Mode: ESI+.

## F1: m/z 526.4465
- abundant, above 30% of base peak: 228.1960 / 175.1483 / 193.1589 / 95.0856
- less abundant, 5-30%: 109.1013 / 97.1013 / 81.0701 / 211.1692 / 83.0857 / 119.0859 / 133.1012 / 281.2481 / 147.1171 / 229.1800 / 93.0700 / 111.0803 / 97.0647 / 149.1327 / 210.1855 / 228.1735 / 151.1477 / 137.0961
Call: The ion is best explained as C31H60NO5+. Observed at 12.7 min.
Peaks:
  81.0701 = C6H9+
  83.0857 = C6H11+
  93.0700 = C7H9+
  95.0856 = C7H11+
  97.0647 = C6H9O+
  97.1013 = C7H13+
  109.1013 = C8H13+
  111.0803 = C7H11O+
  119.0859 = C9H11+
  133.1012 = C10H13+
  137.0961 = C9H13O+
  147.1171 = C11H15+
  149.1327 = C11H17+
  151.1477 = C11H19+
  175.1483 = C13H19+
  193.1589 = C13H21O+
  210.1855 = C13H24NO+
  211.1692 = C13H23O2+
  228.1960 = C13H26NO2+
  229.1800 = C13H25O3+
  281.2481 = C18H33O2+

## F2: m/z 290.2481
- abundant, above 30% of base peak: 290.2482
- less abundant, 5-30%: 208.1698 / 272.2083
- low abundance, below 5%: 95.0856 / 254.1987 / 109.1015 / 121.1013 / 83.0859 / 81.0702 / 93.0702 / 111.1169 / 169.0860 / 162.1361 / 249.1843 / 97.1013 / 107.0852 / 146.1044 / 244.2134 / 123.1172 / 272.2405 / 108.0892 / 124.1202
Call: Ion formula C19H32NO+; adduct and structure open. Estimated probability 0.97. Observed at 11.1 min.
Ranked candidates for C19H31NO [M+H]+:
  CC12CCC3C(CCC4CCCCC43C)C1CCC2=NO (8%)
  CC12CCC(O)CC1=CCC1C2CCC2(C)C(N)CCC12 (5%)
  CC12CCC3C(CCC4CC(=N)CCC43C)C1CCC2O (3%)
  not listed (84%)
Peaks:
  81.0702 = C6H9+
  83.0859 = C6H11+
  93.0702 = C7H9+
  95.0856 = C7H11+
  97.1013 = C7H13+
  107.0852 = C8H11+
  109.1015 = C8H13+
  111.1169 = C8H15+
  121.1013 = C9H13+
  123.1172 = C9H15+
  208.1698 = C13H22NO+ (C6H10 lost)
  290.2482 = C19H32NO+ precursor

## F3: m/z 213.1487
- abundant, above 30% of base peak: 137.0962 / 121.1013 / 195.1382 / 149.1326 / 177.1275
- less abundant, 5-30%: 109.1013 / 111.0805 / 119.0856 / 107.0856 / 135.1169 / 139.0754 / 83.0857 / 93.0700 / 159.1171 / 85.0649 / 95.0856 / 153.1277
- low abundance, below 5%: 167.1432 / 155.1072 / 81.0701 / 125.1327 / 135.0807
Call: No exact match. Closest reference: Loliolide, CC1(C)CC(O)CC2(C)OC(=O)C=C12 ([M+H]+ 197.1172), shifted by +16.0313 (+CH4). Formula C12H20O3, [M+H]+. The formula is firmer than the structure. Observed at 7.9 min.
Peaks:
  81.0701 = C6H9+
  93.0700 = C7H9+
  95.0856 = C7H11+
  107.0856 = C8H11+
  109.1013 = C8H13+
  111.0805 = C7H11O+
  119.0856 = C9H11+ (C3H10O3 lost)
  121.1013 = C9H13+ (C3H8O3 lost)
  125.1327 = C9H17+ (C3H4O3 lost)
  135.0807 = C9H11O+ (C3H10O2 lost)
  135.1169 = C10H15+ (C2H6O3 lost)
  137.0962 = C9H13O+ (C3H8O2 lost)
  139.0754 = C8H11O2+ (C4H10O lost)
  149.1326 = C11H17+ (CH2O2 + H2O lost)
  153.1277 = C10H17O+ (C2H4O2 lost)
  159.1171 = C12H15+ (3 H2O lost)
  167.1432 = C11H19O+ (CH2O2 lost)
  177.1275 = C12H17O+ (2 H2O lost)
  195.1382 = C12H19O2+ (H2O lost)

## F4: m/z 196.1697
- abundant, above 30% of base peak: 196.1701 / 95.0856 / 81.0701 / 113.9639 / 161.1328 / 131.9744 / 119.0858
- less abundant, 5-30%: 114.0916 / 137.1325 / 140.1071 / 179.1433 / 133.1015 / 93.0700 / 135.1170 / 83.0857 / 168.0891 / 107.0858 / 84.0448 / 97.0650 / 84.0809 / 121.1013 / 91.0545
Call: Ion formula C12H22NO+; adduct and structure open. Estimated probability 1.00. Observed at 8.9 min.
Peaks:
  81.0701 = C6H9+
  83.0857 = C6H11+
  84.0448 = C4H6NO+
  84.0809 = C5H10N+
  91.0545 = C7H7+
  93.0700 = C7H9+
  95.0856 = C7H11+
  97.0650 = C6H9O+ (C6H13N lost)
  107.0858 = C8H11+ (C4H11NO lost)
  114.0916 = C6H12NO+ (C6H10 lost)
  119.0858 = C9H11+ (C3H11NO lost)
  121.1013 = C9H13+ (C3H9NO lost)
  133.1015 = C10H13+ (C2H9NO lost)
  135.1170 = C10H15+ (C2H7NO lost)
  137.1325 = C10H17+ (C2H5NO lost)
  140.1071 = C8H14NO+ (C4H8 lost)
  161.1328 = C12H17+ (H2O + NH3 lost)
  179.1433 = C12H19O+ (NH3 lost)
  196.1701 = C12H22NO+ precursor

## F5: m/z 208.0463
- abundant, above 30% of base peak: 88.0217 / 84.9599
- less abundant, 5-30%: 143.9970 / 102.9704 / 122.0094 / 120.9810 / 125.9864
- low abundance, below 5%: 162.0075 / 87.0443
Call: C7H14NO2S2+; most likely C7H13NO2S2 as [M+H]+. No structure assigned. Estimated probability 0.97. Observed at 8.8 min.
Ranked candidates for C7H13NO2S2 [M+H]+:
  methyl 3-(dimethylcarbamothioylsulfanyl)propanoate, COC(=O)CCSC(=S)N(C)C (28%)
  CC(CC(=O)O)SC(=S)N(C)C (in silico) (7%)
  not listed (65%)
Peaks:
  88.0217 = C3H6NS+
  122.0094 = C3H8NS2+ (C4H6O2 lost)

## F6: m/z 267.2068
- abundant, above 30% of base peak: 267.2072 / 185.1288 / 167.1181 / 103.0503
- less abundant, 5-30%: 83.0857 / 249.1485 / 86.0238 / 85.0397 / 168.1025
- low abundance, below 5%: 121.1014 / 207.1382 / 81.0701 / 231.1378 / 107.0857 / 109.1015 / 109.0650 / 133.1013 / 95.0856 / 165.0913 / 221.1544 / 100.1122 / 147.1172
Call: C15H27N2O2+; most likely C15H26N2O2 as [M+H]+. No structure assigned. Estimated probability 0.95. Observed at 9.0 min.
Peaks:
  81.0701 = C6H9+
  83.0857 = C6H11+
  85.0397 = C3H5N2O+
  86.0238 = C3H4NO2+
  95.0856 = C7H11+
  100.1122 = C6H14N+
  103.0503 = C3H7N2O2+
  107.0857 = C8H11+
  109.0650 = C7H9O+
  109.1015 = C8H13+
  121.1014 = C9H13+
  133.1013 = C10H13+
  147.1172 = C11H15+
  165.0913 = C10H13O2+
  167.1181 = C9H15N2O+
  168.1025 = C9H14NO2+ (C6H13N lost)
  185.1288 = C9H17N2O2+ (C6H10 lost)
  207.1382 = C13H19O2+ (C2H8N2 lost)
  221.1544 = C14H21O2+ (CH6N2 lost)
  267.2072 = C15H27N2O2+ precursor

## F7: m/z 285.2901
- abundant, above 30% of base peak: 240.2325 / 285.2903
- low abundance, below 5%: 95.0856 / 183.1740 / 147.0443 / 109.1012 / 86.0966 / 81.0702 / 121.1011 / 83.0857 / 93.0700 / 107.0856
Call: [M+H]+ of C17H36N2O: N-[3-(Dimethylamino)propyl]dodecanamide, CCCCCCCCCCCC(=O)NCCCN(C)C, or an isomer much like it. Likely class: Fatty Acyls. Estimated probability 0.92. Observed at 9.5 min.
Ranked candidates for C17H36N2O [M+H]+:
  N-[3-(Dimethylamino)propyl]dodecanamide, CCCCCCCCCCCC(=O)NCCCN(C)C (44%)
  not listed (56%)
Peaks:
  240.2325 = C15H30NO+ (C2H7N lost)
  285.2903 = C17H37N2O+ precursor

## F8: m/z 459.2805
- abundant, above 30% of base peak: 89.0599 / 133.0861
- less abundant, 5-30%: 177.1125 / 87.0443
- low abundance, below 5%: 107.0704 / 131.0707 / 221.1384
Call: Ion formula C20H43O11+; adduct and structure open. Likely class: Organooxygen compounds. Estimated probability 0.99. Observed at 4.7 min.
Peaks:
  87.0443 = C4H7O2+
  89.0599 = C4H9O2+
  133.0861 = C6H13O3+
  177.1125 = C8H17O4+

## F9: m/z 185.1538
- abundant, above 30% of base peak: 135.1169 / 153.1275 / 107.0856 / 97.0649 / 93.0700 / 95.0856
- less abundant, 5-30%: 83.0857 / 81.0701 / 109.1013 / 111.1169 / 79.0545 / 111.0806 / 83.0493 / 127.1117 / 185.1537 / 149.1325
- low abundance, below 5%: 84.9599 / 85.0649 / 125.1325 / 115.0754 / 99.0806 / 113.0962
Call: Level 3: related to the [M+H-H2O]+ ion of 10-Hydroxydecanoic acid, O=C(O)CCCCCCCCCO, with +CH2 (+14.0157 Da). Ion formula C11H21O2+. Reads as one more CH2 (methylated form or homolog). Treat the relationship as a lead only. Observed at 9.7 min.
Peaks:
  79.0545 = C6H7+
  81.0701 = C6H9+
  83.0493 = C5H7O+
  83.0857 = C6H11+
  85.0649 = C5H9O+
  93.0700 = C7H9+ (C4H12O2 lost)
  95.0856 = C7H11+ (C4H10O2 lost)
  97.0649 = C6H9O+ (C5H12O lost)
  99.0806 = C6H11O+ (C5H10O lost)
  107.0856 = C8H11+ (C3H10O2 lost)
  109.1013 = C8H13+ (C3H8O2 lost)
  111.0806 = C7H11O+ (C4H10O lost)
  111.1169 = C8H15+ (C3H6O2 lost)
  113.0962 = C7H13O+ (C4H8O lost)
  115.0754 = C6H11O2+ (C5H10 lost)
  125.1325 = C9H17+ (C2H4O2 lost)
  127.1117 = C8H15O+ (C3H6O lost)
  135.1169 = C10H15+ (CH6O2 lost)
  149.1325 = C11H17+ (2 H2O lost)
  153.1275 = C10H17O+ (CH4O lost)
  185.1537 = C11H21O2+ precursor

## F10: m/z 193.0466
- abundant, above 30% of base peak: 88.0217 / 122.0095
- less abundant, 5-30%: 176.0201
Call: C6H13N2OS2+; most likely C6H12N2OS2 as [M+H]+. No structure assigned. Likely class: Carboxylic acids and derivatives. Estimated probability 0.99. Observed at 4.6 min.
Ranked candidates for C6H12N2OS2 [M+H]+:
  (3-amino-3-oxopropyl) N,N-dimethylcarbamodithioate, CN(C)C(=S)SCCC(N)=O (42%)
  not listed (58%)
Peaks:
  88.0217 = C3H6NS+
  122.0095 = C3H8NS2+ (C3H5NO lost)
  176.0201 = C6H10NOS2+ (NH3 lost)

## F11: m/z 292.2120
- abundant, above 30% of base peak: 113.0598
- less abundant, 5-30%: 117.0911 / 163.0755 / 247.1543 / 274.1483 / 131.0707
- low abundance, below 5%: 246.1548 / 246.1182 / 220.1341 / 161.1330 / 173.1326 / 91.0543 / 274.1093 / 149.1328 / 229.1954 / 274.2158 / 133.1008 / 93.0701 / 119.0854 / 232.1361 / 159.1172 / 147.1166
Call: C14H30NO5+; most likely C14H26O5 as [M+NH4]+. No structure assigned. Estimated probability 0.91. Observed at 7.1 min.
Peaks:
  113.0598 = C6H9O2+
  117.0911 = C6H13O2+
  131.0707 = C6H11O3+
  161.1330 = C12H17+
  173.1326 = C13H17+
  247.1543 = C12H23O5+ (C2H7N lost)

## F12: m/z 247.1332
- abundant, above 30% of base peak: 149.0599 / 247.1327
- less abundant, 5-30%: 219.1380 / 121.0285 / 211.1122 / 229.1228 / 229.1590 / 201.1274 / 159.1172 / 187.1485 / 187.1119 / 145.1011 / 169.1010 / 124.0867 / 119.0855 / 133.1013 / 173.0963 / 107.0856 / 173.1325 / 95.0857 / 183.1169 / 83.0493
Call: Ion formula C15H19O3+; adduct and structure open. Estimated probability 1.00. Observed at 9.7 min.
Peaks:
  83.0493 = C5H7O+
  95.0857 = C7H11+
  107.0856 = C8H11+
  119.0855 = C9H11+
  121.0285 = C7H5O2+
  133.1013 = C10H13+
  145.1011 = C11H13+
  149.0599 = C9H9O2+ (C6H10O lost)
  159.1172 = C12H15+ (C3H4O3 lost)
  169.1010 = C13H13+ (C2H6O3 lost)
  173.0963 = C12H13O+ (C3H6O2 lost)
  173.1325 = C13H17+ (C2H2O3 lost)
  183.1169 = C14H15+ (CH2O2 + H2O lost)
  187.1119 = C13H15O+ (C2H4O2 lost)
  201.1274 = C14H17O+ (CH2O2 lost)
  211.1122 = C15H15O+ (2 H2O lost)
  219.1380 = C14H19O2+ (CO lost)
  229.1228 = C15H17O2+ (H2O lost)
  247.1327 = C15H19O3+ precursor

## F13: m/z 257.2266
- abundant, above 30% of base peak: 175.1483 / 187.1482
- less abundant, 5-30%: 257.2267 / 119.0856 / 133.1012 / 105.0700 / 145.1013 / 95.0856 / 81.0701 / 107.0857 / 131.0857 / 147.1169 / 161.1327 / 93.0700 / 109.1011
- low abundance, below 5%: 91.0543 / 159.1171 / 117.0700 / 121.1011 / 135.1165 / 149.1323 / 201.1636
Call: Ion formula C19H29+; adduct and structure open. Estimated probability 1.00. Observed at 11.6 min.
Peaks:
  81.0701 = C6H9+
  91.0543 = C7H7+
  93.0700 = C7H9+
  95.0856 = C7H11+
  105.0700 = C8H9+
  107.0857 = C8H11+
  109.1011 = C8H13+
  119.0856 = C9H11+
  131.0857 = C10H11+
  133.1012 = C10H13+
  145.1013 = C11H13+
  147.1169 = C11H15+
  159.1171 = C12H15+ (C7H14 lost)
  161.1327 = C12H17+ (C7H12 lost)
  175.1483 = C13H19+ (C6H10 lost)
  187.1482 = C14H19+ (C5H10 lost)
  257.2267 = C19H29+ precursor

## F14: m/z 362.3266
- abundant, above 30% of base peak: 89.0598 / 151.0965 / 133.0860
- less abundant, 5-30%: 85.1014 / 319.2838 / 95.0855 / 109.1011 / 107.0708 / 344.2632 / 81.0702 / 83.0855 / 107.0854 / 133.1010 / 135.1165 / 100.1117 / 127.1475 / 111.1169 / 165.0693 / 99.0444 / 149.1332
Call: Ion formula C20H44NO4+; adduct and structure open. Likely class: Organooxygen compounds. Estimated probability 0.98. Observed at 11.5 min.
Peaks:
  81.0702 = C6H9+
  83.0855 = C6H11+
  85.1014 = C6H13+
  95.0855 = C7H11+
  99.0444 = C5H7O2+
  100.1117 = C6H14N+
  107.0708 = C4H11O3+
  107.0854 = C8H11+
  109.1011 = C8H13+
  111.1169 = C8H15+
  127.1475 = C9H19+
  133.1010 = C10H13+
  135.1165 = C10H15+
  149.1332 = C11H17+
  151.0965 = C6H15O4+
  319.2838 = C18H39O4+ (C2H5N lost)

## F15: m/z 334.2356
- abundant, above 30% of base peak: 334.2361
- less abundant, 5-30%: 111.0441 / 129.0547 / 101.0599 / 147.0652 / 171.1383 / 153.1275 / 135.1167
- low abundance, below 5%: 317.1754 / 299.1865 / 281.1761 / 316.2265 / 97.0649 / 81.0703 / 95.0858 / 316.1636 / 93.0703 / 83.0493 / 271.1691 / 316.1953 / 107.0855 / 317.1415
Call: Ion formula C18H33NNaO3+; adduct and structure open. This ion alone may not settle the call. Estimated probability 0.96. Observed at 9.4 min.
Peaks:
  81.0703 = C6H9+
  83.0493 = C5H7O+
  93.0703 = C7H9+
  95.0858 = C7H11+
  97.0649 = C6H9O+
  101.0599 = C5H9O2+
  107.0855 = C8H11+
  111.0441 = C6H7O2+
  129.0547 = C6H9O3+
  135.1167 = C10H15+
  153.1275 = C10H17O+
  171.1383 = C10H19O2+
  334.2361 = C18H33NNaO3+ precursor

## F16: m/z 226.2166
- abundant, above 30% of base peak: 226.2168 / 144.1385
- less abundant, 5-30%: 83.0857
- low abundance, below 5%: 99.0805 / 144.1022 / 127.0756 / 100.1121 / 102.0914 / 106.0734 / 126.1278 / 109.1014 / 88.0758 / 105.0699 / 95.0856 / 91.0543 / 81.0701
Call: Ion formula C14H28NO+; adduct and structure open. Estimated probability 1.00. Observed at 10.8 min.
Peaks:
  83.0857 = C6H11+
  99.0805 = C6H11O+
  144.1385 = C8H18NO+ (C6H10 lost)
  226.2168 = C14H28NO+ precursor

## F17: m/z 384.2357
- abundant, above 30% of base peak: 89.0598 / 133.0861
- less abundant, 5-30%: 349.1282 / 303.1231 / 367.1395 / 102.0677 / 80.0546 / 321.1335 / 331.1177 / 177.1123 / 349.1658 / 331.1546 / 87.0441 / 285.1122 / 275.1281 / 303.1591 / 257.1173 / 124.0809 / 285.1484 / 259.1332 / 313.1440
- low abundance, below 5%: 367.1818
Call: C18H35NNaO6+; most likely C18H35NO6 as [M+Na]+. No structure assigned. Likely class: Carboxylic acids and derivatives. This ion alone may not settle the call. Estimated probability 0.92. Observed at 5.7 min.
Peaks:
  87.0441 = C4H7O2+
  89.0598 = C4H9O2+
  133.0861 = C6H13O3+
  177.1123 = C8H17O4+

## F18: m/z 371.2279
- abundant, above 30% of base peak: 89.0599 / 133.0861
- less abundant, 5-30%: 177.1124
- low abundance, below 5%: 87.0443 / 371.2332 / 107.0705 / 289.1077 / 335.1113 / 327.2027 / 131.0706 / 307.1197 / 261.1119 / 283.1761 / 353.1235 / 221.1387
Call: Ion formula C16H35O9+; adduct and structure open. Likely class: Organooxygen compounds. Estimated probability 0.99. Observed at 4.1 min.
Peaks:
  89.0599 = C4H9O2+
  133.0861 = C6H13O3+
  177.1124 = C8H17O4+

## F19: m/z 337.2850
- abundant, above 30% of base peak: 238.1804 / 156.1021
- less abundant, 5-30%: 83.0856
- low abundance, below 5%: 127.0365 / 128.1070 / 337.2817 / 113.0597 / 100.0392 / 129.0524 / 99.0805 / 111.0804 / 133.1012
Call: C20H37N2O2+; most likely C20H36N2O2 as [M+H]+. No structure assigned. Estimated probability 0.85. Observed at 10.3 min.
Peaks:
  83.0856 = C6H11+
  156.1021 = C8H14NO2+
  238.1804 = C14H24NO2+ (C6H13N lost)
  337.2817 = C20H37N2O2+ precursor

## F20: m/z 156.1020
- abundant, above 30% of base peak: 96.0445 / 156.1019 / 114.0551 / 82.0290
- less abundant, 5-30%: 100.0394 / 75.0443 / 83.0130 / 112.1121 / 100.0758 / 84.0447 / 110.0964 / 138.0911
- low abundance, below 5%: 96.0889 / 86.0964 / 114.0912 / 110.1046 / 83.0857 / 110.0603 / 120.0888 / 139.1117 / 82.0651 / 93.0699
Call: Ion formula C8H14NO2+; adduct and structure open. Estimated probability 1.00. Observed at 8.1 min.
Peaks:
  75.0443 = C3H7O2+ (C5H7N lost)
  82.0290 = C4H4NO+ (C4H10O lost)
  83.0130 = C4H3O2+ (C4H11N lost)
  84.0447 = C4H6NO+ (C4H8O lost)
  86.0964 = C5H12N+ (C3H2O2 lost)
  96.0445 = C5H6NO+ (C3H8O lost)
  100.0394 = C4H6NO2+ (C4H8 lost)
  100.0758 = C5H10NO+ (C3H4O lost)
  110.0964 = C7H12N+ (CH2O2 lost)
  112.1121 = C7H14N+ (CO2 lost)
  114.0551 = C5H8NO2+ (C3H6 lost)
  114.0912 = C6H12NO+ (C2H2O lost)
  138.0911 = C8H12NO+ (H2O lost)
  156.1019 = C8H14NO2+ precursor

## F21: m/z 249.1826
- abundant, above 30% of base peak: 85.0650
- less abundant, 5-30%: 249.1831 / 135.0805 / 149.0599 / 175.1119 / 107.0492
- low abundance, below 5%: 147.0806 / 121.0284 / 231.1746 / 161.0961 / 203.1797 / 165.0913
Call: C14H26NaO2+; most likely C14H26O2 as [M+Na]+. No structure assigned. This ion alone may not settle the call. Estimated probability 0.91. Observed at 10.4 min.
Peaks:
  85.0650 = C5H9O+
  249.1831 = C14H26NaO2+ precursor

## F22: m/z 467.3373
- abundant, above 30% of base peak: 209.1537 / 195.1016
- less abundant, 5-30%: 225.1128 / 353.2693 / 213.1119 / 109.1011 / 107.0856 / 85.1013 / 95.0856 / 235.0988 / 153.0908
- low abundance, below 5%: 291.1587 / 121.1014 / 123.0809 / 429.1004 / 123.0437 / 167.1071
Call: Level 4: C27H46O6 | [M+H]+. Observed at 11.8 min.
Peaks:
  85.1013 = C6H13+
  95.0856 = C7H11+
  107.0856 = C8H11+
  109.1011 = C8H13+
  121.1014 = C9H13+
  123.0809 = C8H11O+
  153.0908 = C9H13O2+
  195.1016 = C11H15O3+
  209.1537 = C13H21O2+
  213.1119 = C11H17O4+
  225.1128 = C12H17O4+
  353.2693 = C21H37O4+

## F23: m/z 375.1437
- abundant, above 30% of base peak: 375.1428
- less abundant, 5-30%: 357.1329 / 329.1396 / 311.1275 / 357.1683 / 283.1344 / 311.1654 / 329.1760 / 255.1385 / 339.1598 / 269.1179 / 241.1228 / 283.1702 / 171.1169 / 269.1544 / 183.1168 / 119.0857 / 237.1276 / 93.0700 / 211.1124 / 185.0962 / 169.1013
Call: Ion formula C20H23O7+; adduct and structure open. May be an in-source fragment. Estimated probability 0.90. Observed at 6.0 min.
Peaks:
  93.0700 = C7H9+
  119.0857 = C9H11+
  169.1013 = C13H13+
  171.1169 = C13H15+
  183.1168 = C14H15+
  185.0962 = C13H13O+
  211.1124 = C15H15O+
  237.1276 = C17H17O+
  241.1228 = C16H17O2+
  255.1385 = C17H19O2+
  269.1179 = C17H17O3+
  269.1544 = C18H21O2+
  311.1275 = C19H19O4+ (CH2O2 + H2O lost)
  329.1396 = C19H21O5+ (CH2O2 lost)
  357.1329 = C20H21O6+ (H2O lost)
  375.1428 = C20H23O7+ precursor

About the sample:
Source given for the study: environmental samples
Mass spectrometer: Q Exactive
Preparation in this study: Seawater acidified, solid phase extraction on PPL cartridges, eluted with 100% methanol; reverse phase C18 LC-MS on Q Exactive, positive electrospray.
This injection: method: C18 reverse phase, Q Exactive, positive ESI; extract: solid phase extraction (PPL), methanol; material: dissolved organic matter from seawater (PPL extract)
Project: Lab ETNP 2017 and 2018
MassIVE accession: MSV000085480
